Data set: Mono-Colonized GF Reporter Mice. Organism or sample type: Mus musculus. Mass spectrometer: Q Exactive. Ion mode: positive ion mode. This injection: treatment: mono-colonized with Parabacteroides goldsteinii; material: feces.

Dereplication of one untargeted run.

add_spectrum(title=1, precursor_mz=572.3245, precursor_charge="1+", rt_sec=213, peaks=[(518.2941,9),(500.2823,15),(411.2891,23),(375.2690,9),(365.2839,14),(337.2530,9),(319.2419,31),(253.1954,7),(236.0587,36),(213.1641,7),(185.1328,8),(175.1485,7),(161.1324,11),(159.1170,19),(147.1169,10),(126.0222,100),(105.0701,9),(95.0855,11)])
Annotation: Ion C29H50NO8S+, likely [M+H]+ of C29H49NO8S; structure open. (p = 0.72).
Peak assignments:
m/z 95.0855 C7H11+
m/z 105.0701 C8H9+
m/z 126.0222 C2H8NO3S+
m/z 147.1169 C11H15+
m/z 159.1170 C12H15+
m/z 161.1324 C12H17+
m/z 175.1485 C13H19+
m/z 185.1328 C14H17+
m/z 213.1641 C16H21+
m/z 236.0587 C8H14NO5S+
m/z 253.1954 C19H25+
m/z 365.2839 C26H37O+
m/z 375.2690 C27H35O+
m/z 411.2891 C27H39O3+
m/z 500.2823 C29H42NO4S+
m/z 518.2941 C29H44NO5S+

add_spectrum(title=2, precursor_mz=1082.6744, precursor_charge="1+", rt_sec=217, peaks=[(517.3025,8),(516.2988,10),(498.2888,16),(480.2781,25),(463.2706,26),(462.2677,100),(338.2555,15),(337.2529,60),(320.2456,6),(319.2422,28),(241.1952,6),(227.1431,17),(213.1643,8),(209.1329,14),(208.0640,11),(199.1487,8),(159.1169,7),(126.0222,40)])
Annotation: Unknown.

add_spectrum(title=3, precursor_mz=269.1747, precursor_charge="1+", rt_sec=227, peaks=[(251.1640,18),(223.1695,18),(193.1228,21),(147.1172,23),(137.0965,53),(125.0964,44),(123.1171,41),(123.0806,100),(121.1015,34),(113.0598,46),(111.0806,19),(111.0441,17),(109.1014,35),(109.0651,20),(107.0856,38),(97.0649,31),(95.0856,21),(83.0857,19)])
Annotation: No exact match. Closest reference: Dihydroartemisinin, CC1CCC2C(C)C(O)OC3OC4(C)CCC1C32OO4 ([M+H-H2O]+ 267.1591), shifted by +2.0157 (+H2). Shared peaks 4, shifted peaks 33. That gives C15H25O4+. The link is tentative.
Peak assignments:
m/z 83.0857 C6H11+
m/z 95.0856 C7H11+
m/z 97.0649 C6H9O+
m/z 107.0856 C8H11+
m/z 109.0651 C7H9O+
m/z 109.1014 C8H13+
m/z 111.0806 C7H11O+
m/z 123.1171 C9H15+
m/z 125.0964 C8H13O+
m/z 137.0965 C9H13O+
m/z 147.1172 C11H15+
m/z 193.1228 C12H17O2+
m/z 223.1695 C14H23O2+
m/z 251.1640 C15H23O3+
